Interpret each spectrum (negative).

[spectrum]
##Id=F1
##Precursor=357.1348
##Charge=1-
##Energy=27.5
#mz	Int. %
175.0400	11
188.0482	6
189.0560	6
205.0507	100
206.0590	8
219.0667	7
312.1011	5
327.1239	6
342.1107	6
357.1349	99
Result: Ion C20H21O6-, likely [M-H]- of C20H22O6; structure open. Confidence 0.99.
Possible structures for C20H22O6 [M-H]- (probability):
COc1cc(CC2COCC2C(=O)c2ccc(O)c(OC)c2)ccc1O (0.07)
COc1cc(CC2C(CO)C3(c4ccc(O)c(OC)c4)OC23)ccc1O (0.06)
other (0.87)
Peaks:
175.0400 C10H7O3-
189.0560 C11H9O3-
205.0507 C11H9O4-
219.0667 C12H11O4-
327.1239 C19H19O5-
357.1349 C20H21O6- (precursor)

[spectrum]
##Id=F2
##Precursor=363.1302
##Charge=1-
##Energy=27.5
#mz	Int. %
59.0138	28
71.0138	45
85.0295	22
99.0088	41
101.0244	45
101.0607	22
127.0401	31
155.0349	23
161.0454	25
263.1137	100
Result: Ion C15H23O10-, likely [M-H]- of C15H24O10; structure open. Confidence 0.95.
Peaks:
59.0138 C2H3O2-
71.0138 C3H3O2-
85.0295 C4H5O2-
99.0088 C4H3O3-
101.0244 C4H5O3-
101.0607 C5H9O2-
127.0401 C6H7O3-
155.0349 C7H7O4-
161.0454 C6H9O5-
263.1137 C11H19O7-

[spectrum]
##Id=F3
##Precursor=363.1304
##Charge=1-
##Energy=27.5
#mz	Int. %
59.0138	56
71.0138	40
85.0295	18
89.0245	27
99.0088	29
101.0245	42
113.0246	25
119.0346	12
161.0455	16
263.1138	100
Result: Ion formula C15H23O10-; adduct and structure open. Confidence 1.00.
Peaks:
59.0138 C2H3O2-
71.0138 C3H3O2-
85.0295 C4H5O2-
89.0245 C3H5O3-
99.0088 C4H3O3-
101.0245 C4H5O3-
113.0246 C5H5O3-
119.0346 C4H7O4-
161.0455 C6H9O5-
263.1138 C11H19O7-

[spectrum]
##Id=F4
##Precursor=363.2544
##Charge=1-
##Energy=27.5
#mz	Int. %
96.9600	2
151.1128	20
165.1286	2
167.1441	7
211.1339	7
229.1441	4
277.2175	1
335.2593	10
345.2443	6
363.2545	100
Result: Ion formula C22H35O4-; adduct and structure open. Confidence 1.00.
Peaks:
151.1128 C10H15O-
165.1286 C11H17O-
167.1441 C11H19O-
211.1339 C12H19O3-
229.1441 C12H21O4-
277.2175 C18H29O2-
335.2593 C21H35O3-
345.2443 C22H33O3-
363.2545 C22H35O4- (precursor)

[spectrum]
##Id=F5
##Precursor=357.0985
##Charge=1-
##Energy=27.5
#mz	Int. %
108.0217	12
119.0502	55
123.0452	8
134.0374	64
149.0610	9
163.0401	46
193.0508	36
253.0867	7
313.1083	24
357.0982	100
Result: Ion formula C19H17O7-; adduct and structure open. Confidence 1.00.
Peaks:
108.0217 C6H4O2-•
119.0502 C8H7O-
123.0452 C7H7O2-
134.0374 C8H6O2-•
149.0610 C9H9O2-
163.0401 C9H7O3-
193.0508 C10H9O4-
253.0867 C16H13O3-
313.1083 C18H17O5-
357.0982 C19H17O7- (precursor)

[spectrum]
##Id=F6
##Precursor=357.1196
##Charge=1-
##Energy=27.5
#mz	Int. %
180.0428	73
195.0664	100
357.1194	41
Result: Ion C16H21O9-, likely [M-H]- of C16H22O9; structure open. Likely class: Organooxygen compounds. Confidence 0.99.
Peaks:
180.0428 C9H8O4-•
195.0664 C10H11O4-
357.1194 C16H21O9- (precursor)

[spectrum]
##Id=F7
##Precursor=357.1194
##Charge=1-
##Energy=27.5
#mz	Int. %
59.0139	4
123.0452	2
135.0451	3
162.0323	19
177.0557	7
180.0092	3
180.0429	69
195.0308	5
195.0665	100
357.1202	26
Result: Ion C16H21O9-, likely [M-H]- of C16H22O9; structure open. Confidence 0.98.
Possible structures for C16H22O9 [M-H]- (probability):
COc1cc(C(=O)C(C)OC2OC(CO)C(O)C(O)C2O)ccc1O (in silico) (0.13)
other (0.87)
Peaks:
59.0139 C2H3O2-
162.0323 C9H6O3-•
177.0557 C10H9O3-
180.0429 C9H8O4-•
195.0308 C9H7O5-
195.0665 C10H11O4-
357.1202 C16H21O9- (precursor)

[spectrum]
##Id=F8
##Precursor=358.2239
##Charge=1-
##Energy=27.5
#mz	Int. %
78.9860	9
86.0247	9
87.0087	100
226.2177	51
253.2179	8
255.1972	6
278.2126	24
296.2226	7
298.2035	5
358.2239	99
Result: Ion formula C18H32NO6-; adduct and structure open. Likely class: Carboxylic acids and derivatives. Confidence 1.00.
Peaks:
86.0247 C3H4NO2-
87.0087 C3H3O3-
226.2177 C14H28NO-
253.2179 C16H29O2-
255.1972 C15H27O3-
278.2126 C17H28NO2-
296.2226 C17H30NO3-
298.2035 C16H28NO4-
358.2239 C18H32NO6- (precursor)

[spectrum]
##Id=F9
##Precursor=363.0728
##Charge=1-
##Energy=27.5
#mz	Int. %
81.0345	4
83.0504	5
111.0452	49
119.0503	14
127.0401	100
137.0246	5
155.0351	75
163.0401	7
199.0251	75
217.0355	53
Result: Ion C17H15O9-, likely [M-H]- of C17H16O9; structure open. Confidence 1.00.
Peaks:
83.0504 C5H7O-
111.0452 C6H7O2-
119.0503 C8H7O-
127.0401 C6H7O3-
137.0246 C7H5O3-
155.0351 C7H7O4-
163.0401 C9H7O3-
199.0251 C8H7O6-
217.0355 C8H9O7-

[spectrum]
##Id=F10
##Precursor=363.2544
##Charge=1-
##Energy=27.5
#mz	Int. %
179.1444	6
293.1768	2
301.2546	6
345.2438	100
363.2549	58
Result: Ion formula C22H35O4-; adduct and structure open. Confidence 1.00.
Peaks:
179.1444 C12H19O-
301.2546 C21H33O-
345.2438 C22H33O3-
363.2549 C22H35O4- (precursor)

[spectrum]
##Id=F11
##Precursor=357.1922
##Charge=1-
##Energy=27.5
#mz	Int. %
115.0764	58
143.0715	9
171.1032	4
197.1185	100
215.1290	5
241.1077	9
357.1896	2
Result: Ion C18H29O7-, likely [M-H]- of C18H30O7; structure open. Confidence 0.97.
Peaks:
115.0764 C6H11O2-
143.0715 C7H11O3-
197.1185 C11H17O3-
215.1290 C11H19O4-
241.1077 C12H17O5-
357.1896 C18H29O7- (precursor)

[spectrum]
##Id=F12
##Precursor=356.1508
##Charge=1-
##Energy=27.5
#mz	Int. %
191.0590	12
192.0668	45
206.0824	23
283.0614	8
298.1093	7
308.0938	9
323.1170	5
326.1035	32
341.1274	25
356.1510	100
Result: Ion C20H22NO5-, likely [M-H]- of C20H23NO5; structure open. Confidence 0.98.
Peaks:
191.0590 C10H9NO3-•
192.0668 C10H10NO3-
206.0824 C11H12NO3-
283.0614 C16H11O5-
298.1093 C17H16NO4-
308.0938 C18H14NO4-
323.1170 C19H17NO4-•
326.1035 C18H16NO5-
341.1274 C19H19NO5-•
356.1510 C20H22NO5- (precursor)

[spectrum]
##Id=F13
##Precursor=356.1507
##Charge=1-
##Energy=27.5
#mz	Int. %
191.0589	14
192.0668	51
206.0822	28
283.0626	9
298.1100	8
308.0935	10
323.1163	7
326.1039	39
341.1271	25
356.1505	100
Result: Ion C20H22NO5-, likely [M-H]- of C20H23NO5; structure open. Confidence 0.98.
Peaks:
191.0589 C10H9NO3-•
192.0668 C10H10NO3-
206.0822 C11H12NO3-
283.0626 C16H11O5-
298.1100 C17H16NO4-
308.0935 C18H14NO4-
323.1163 C19H17NO4-•
326.1039 C18H16NO5-
341.1271 C19H19NO5-•
356.1505 C20H22NO5- (precursor)

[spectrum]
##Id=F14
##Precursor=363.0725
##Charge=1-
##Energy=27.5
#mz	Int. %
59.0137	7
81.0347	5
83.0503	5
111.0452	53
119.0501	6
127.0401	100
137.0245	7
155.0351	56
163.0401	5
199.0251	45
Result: Ion C17H15O9-, likely [M-H]- of C17H16O9; structure open. Confidence 1.00.
Peaks:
59.0137 C2H3O2-
81.0347 C5H5O-
83.0503 C5H7O-
111.0452 C6H7O2-
119.0501 C8H7O-
127.0401 C6H7O3-
137.0245 C7H5O3-
155.0351 C7H7O4-
163.0401 C9H7O3-
199.0251 C8H7O6-

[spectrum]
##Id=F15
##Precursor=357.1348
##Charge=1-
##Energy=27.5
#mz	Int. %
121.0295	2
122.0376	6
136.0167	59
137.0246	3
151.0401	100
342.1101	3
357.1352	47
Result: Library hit: pinoresinol; C20H22O6; [M-H]-; COc1cc(C2OCC3C(c4ccc(O)c(OC)c4)OCC23)ccc1O.
Peaks:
121.0295 C7H5O2-
136.0167 C7H4O3-•
137.0246 C7H5O3-
151.0401 C8H7O3-
357.1352 C20H21O6- (precursor)

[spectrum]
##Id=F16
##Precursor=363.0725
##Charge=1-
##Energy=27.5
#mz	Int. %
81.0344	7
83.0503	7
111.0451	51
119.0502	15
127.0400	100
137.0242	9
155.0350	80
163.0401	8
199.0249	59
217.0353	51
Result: Ion C17H15O9-, likely [M-H]- of C17H16O9; structure open. Confidence 1.00.
Peaks:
81.0344 C5H5O-
83.0503 C5H7O-
111.0451 C6H7O2-
119.0502 C8H7O-
127.0400 C6H7O3-
137.0242 C7H5O3-
155.0350 C7H7O4-
163.0401 C9H7O3-
199.0249 C8H7O6-
217.0353 C8H9O7-

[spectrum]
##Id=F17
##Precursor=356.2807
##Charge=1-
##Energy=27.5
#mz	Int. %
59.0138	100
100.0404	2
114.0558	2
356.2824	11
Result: Ion C20H38NO4-, likely [M-H]- of C20H39NO4; structure open. Confidence 0.77.
Peaks:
59.0138 C2H3O2-
356.2824 C20H38NO4- (precursor)

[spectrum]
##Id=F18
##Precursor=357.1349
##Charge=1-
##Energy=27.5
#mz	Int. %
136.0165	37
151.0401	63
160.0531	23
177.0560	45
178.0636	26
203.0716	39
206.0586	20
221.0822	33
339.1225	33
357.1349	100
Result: pinoresinol, COc1cc(C2OCC3C(c4ccc(O)c(OC)c4)OCC23)ccc1O or a close isomer (C20H22O6, [M-H]-). Confidence 0.93.
Possible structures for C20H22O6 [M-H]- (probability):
pinoresinol, COc1cc(C2OCC3C(c4ccc(O)c(OC)c4)OCC23)ccc1O (0.44)
COc1cc(C2OCC3COCC32c2ccc(O)c(OC)c2)ccc1O (0.15)
COc1cc(O)cc(C2OCC3C(c4ccc(O)c(OC)c4)OCC23)c1 (0.06)
COC1=CC(=CC2COC(c3ccc(O)c(OC)c3)C2CO)C=CC1=O (0.04)
other (0.31)
Peaks:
136.0165 C7H4O3-•
151.0401 C8H7O3-
160.0531 C10H8O2-•
177.0560 C10H9O3-
178.0636 C10H10O3-•
203.0716 C12H11O3-
206.0586 C11H10O4-•
221.0822 C12H13O4-
357.1349 C20H21O6- (precursor)

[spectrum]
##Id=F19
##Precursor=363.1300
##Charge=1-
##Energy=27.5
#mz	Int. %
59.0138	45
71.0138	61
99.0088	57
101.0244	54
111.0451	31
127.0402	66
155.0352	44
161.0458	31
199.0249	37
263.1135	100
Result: Ion C15H23O10-, likely [M-H]- of C15H24O10; structure open. Confidence 0.95.
Peaks:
59.0138 C2H3O2-
71.0138 C3H3O2-
99.0088 C4H3O3-
101.0244 C4H5O3-
111.0451 C6H7O2-
127.0402 C6H7O3-
155.0352 C7H7O4-
161.0458 C6H9O5-
199.0249 C8H7O6-
263.1135 C11H19O7-

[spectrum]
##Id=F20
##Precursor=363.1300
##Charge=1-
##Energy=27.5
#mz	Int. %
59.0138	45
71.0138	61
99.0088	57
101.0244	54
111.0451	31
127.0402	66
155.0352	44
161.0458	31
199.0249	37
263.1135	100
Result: Ion C15H23O10-, likely [M-H]- of C15H24O10; structure open. Confidence 0.95.
Peaks:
59.0138 C2H3O2-
71.0138 C3H3O2-
99.0088 C4H3O3-
101.0244 C4H5O3-
111.0451 C6H7O2-
127.0402 C6H7O3-
155.0352 C7H7O4-
161.0458 C6H9O5-
199.0249 C8H7O6-
263.1135 C11H19O7-

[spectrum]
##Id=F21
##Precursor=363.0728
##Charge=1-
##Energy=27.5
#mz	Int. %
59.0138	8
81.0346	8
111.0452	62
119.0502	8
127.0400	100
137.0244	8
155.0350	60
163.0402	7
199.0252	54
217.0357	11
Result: Ion C17H15O9-, likely [M-H]- of C17H16O9; structure open. Confidence 1.00.
Peaks:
59.0138 C2H3O2-
81.0346 C5H5O-
111.0452 C6H7O2-
119.0502 C8H7O-
127.0400 C6H7O3-
137.0244 C7H5O3-
155.0350 C7H7O4-
163.0402 C9H7O3-
199.0252 C8H7O6-
217.0357 C8H9O7-

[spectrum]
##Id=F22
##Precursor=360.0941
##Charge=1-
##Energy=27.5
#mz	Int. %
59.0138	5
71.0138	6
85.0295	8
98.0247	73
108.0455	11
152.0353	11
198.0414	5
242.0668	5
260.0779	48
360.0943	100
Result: Ion C14H18NO10-, likely [M-H]- of C14H19NO10; structure open. Confidence 0.91.
Peaks:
59.0138 C2H3O2-
71.0138 C3H3O2-
85.0295 C4H5O2-
98.0247 C4H4NO2-
108.0455 C6H6NO-
152.0353 C7H6NO3-
198.0414 C8H8NO5-
242.0668 C10H12NO6-
260.0779 C10H14NO7-
360.0943 C14H18NO10- (precursor)

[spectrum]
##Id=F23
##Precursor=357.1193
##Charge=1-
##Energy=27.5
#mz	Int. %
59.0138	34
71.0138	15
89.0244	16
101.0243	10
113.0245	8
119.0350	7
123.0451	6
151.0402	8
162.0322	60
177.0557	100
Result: Ion C16H21O9-, likely [M-H]- of C16H22O9; structure open. Confidence 0.99.
Peaks:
59.0138 C2H3O2-
71.0138 C3H3O2-
89.0244 C3H5O3-
101.0243 C4H5O3-
113.0245 C5H5O3-
119.0350 C4H7O4-
123.0451 C7H7O2-
151.0402 C8H7O3-
162.0322 C9H6O3-•
177.0557 C10H9O3-

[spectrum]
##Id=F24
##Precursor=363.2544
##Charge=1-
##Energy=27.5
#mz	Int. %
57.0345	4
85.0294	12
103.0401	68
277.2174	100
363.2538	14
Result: Ion formula C22H35O4-; adduct and structure open. Likely class: Fatty Acyls. Confidence 1.00.
Peaks:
85.0294 C4H5O2-
103.0401 C4H7O3-
277.2174 C18H29O2-
363.2538 C22H35O4- (precursor)

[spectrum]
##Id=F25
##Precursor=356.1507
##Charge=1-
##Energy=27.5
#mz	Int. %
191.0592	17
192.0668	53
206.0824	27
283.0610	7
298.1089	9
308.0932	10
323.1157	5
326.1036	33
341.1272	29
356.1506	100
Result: Ion C20H22NO5-, likely [M-H]- of C20H23NO5; structure open. Confidence 0.98.
Peaks:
191.0592 C10H9NO3-•
192.0668 C10H10NO3-
206.0824 C11H12NO3-
283.0610 C16H11O5-
298.1089 C17H16NO4-
308.0932 C18H14NO4-
326.1036 C18H16NO5-
341.1272 C19H19NO5-•
356.1506 C20H22NO5- (precursor)

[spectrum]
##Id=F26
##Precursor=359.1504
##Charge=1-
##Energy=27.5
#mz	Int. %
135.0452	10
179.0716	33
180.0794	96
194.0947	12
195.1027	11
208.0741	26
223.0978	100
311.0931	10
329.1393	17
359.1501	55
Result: Ion formula C20H23O6-; adduct and structure open. Confidence 1.00.
Peaks:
135.0452 C8H7O2-
179.0716 C10H11O3-
180.0794 C10H12O3-•
194.0947 C11H14O3-•
195.1027 C11H15O3-
208.0741 C11H12O4-•
223.0978 C12H15O4-
311.0931 C18H15O5-
329.1393 C19H21O5-
359.1501 C20H23O6- (precursor)

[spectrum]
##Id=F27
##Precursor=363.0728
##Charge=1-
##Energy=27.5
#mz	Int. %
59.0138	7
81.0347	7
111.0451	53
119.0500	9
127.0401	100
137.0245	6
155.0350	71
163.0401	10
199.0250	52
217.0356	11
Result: Ion C17H15O9-, likely [M-H]- of C17H16O9; structure open. Confidence 1.00.
Peaks:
59.0138 C2H3O2-
81.0347 C5H5O-
111.0451 C6H7O2-
119.0500 C8H7O-
127.0401 C6H7O3-
137.0245 C7H5O3-
155.0350 C7H7O4-
163.0401 C9H7O3-
199.0250 C8H7O6-
217.0356 C8H9O7-

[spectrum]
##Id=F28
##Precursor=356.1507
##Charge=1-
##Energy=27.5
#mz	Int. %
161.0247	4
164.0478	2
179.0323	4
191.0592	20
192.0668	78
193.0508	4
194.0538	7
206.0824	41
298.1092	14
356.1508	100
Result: Ion C20H22NO5-, likely [M-H]- of C20H23NO5; structure open. Confidence 0.98.
Peaks:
161.0247 C9H5O3-
191.0592 C10H9NO3-•
192.0668 C10H10NO3-
193.0508 C10H9O4-
206.0824 C11H12NO3-
298.1092 C17H16NO4-
356.1508 C20H22NO5- (precursor)

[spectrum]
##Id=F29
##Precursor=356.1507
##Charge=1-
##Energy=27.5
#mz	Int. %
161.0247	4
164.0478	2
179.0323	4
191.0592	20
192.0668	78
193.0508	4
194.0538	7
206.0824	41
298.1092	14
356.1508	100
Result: Ion C20H22NO5-, likely [M-H]- of C20H23NO5; structure open. Confidence 0.98.
Peaks:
161.0247 C9H5O3-
191.0592 C10H9NO3-•
192.0668 C10H10NO3-
193.0508 C10H9O4-
206.0824 C11H12NO3-
298.1092 C17H16NO4-
356.1508 C20H22NO5- (precursor)

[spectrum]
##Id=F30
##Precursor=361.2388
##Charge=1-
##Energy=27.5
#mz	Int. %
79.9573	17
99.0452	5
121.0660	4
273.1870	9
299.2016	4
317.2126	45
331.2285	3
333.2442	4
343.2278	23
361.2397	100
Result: Ion C22H33O4-, likely [M-H]- of C22H34O4; structure open. Likely class: Steroids and steroid derivatives. Confidence 0.99.
Possible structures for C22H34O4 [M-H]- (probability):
CC(=O)C1(O)CCC2C3CC(O)C4(C)CC(=O)CCC4(C)C3CCC21C (0.07)
CC(=O)C1(O)CCC2C3CC(C)C4(O)CC(=O)CCC4(C)C3CCC21C (0.05)
CC(=O)C1(O)C(C)CC2C3CCC4CC(O)CCC4(C)C3C(=O)CC21C (0.05)
other (0.83)
Peaks:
99.0452 C5H7O2-
121.0660 C8H9O-
273.1870 C18H25O2-
299.2016 C20H27O2-
317.2126 C20H29O3-
331.2285 C21H31O3-
333.2442 C21H33O3-
343.2278 C22H31O3-
361.2397 C22H33O4- (precursor)

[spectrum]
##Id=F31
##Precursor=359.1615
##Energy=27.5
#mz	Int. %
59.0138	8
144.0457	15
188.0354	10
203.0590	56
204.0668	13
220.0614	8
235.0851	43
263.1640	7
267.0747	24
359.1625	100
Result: Unassigned.

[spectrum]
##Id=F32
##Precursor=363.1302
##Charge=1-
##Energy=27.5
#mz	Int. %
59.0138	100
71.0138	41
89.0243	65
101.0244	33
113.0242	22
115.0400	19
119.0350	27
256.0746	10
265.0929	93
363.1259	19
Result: Ion formula C15H23O10-; adduct and structure open. Confidence 1.00.
Peaks:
59.0138 C2H3O2-
71.0138 C3H3O2-
89.0243 C3H5O3-
101.0244 C4H5O3-
113.0242 C5H5O3-
115.0400 C5H7O3-
119.0350 C4H7O4-
265.0929 C10H17O8-
363.1259 C15H23O10- (precursor)

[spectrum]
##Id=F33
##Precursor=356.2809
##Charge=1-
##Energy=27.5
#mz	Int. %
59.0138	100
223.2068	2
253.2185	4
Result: Ion formula C20H38NO4-; adduct and structure open. Confidence 0.96.
Peaks:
59.0138 C2H3O2-
253.2185 C16H29O2-

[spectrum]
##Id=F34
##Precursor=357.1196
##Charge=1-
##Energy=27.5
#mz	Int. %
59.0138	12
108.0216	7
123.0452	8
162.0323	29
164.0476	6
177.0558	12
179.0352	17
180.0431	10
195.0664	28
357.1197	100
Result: Ion C16H21O9-, likely [M-H]- of C16H22O9; structure open. Likely class: Organooxygen compounds. Confidence 0.99.
Possible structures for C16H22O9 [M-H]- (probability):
COc1cc(C(=O)C(C)OC2OC(CO)C(O)C(O)C2O)ccc1O (in silico) (0.18)
other (0.82)
Peaks:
59.0138 C2H3O2-
108.0216 C6H4O2-•
123.0452 C7H7O2-
162.0323 C9H6O3-•
164.0476 C9H8O3-•
177.0558 C10H9O3-
179.0352 C9H7O4-
180.0431 C9H8O4-•
195.0664 C10H11O4-
357.1197 C16H21O9- (precursor)

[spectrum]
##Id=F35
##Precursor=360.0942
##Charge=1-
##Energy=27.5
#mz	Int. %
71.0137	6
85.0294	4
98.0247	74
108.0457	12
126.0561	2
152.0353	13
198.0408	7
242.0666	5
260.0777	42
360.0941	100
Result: Ion C14H18NO10-, likely [M-H]- of C14H19NO10; structure open. Confidence 0.91.
Peaks:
71.0137 C3H3O2-
85.0294 C4H5O2-
98.0247 C4H4NO2-
108.0457 C6H6NO-
152.0353 C7H6NO3-
198.0408 C8H8NO5-
242.0666 C10H12NO6-
260.0777 C10H14NO7-
360.0941 C14H18NO10- (precursor)

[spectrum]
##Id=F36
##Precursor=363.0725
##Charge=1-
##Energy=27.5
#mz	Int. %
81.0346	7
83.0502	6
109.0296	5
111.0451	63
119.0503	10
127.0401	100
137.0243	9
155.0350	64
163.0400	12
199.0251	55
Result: Ion C17H15O9-, likely [M-H]- of C17H16O9; structure open. Confidence 1.00.
Peaks:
81.0346 C5H5O-
83.0502 C5H7O-
109.0296 C6H5O2-
111.0451 C6H7O2-
119.0503 C8H7O-
127.0401 C6H7O3-
137.0243 C7H5O3-
155.0350 C7H7O4-
163.0400 C9H7O3-
199.0251 C8H7O6-

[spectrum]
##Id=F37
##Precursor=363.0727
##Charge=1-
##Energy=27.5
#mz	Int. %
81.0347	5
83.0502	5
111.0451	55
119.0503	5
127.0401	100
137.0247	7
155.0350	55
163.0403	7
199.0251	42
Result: Ion C17H15O9-, likely [M-H]- of C17H16O9; structure open. Confidence 1.00.
Peaks:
81.0347 C5H5O-
83.0502 C5H7O-
111.0451 C6H7O2-
119.0503 C8H7O-
127.0401 C6H7O3-
137.0247 C7H5O3-
155.0350 C7H7O4-
163.0403 C9H7O3-
199.0251 C8H7O6-

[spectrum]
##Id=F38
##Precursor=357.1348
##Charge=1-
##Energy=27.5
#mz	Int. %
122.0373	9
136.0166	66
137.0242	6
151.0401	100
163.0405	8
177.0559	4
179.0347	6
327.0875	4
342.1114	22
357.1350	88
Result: pinoresinol, C20H22O6, [M-H]-, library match (level 2). SMILES COc1cc(C2OCC3C(c4ccc(O)c(OC)c4)OCC23)ccc1O.
Peaks:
136.0166 C7H4O3-•
137.0242 C7H5O3-
151.0401 C8H7O3-
163.0405 C9H7O3-
177.0559 C10H9O3-
342.1114 C19H18O6-•
357.1350 C20H21O6- (precursor)

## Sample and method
Source given for the study: Coptis chinensis
Mass spectrometer: Q Exactive
Study: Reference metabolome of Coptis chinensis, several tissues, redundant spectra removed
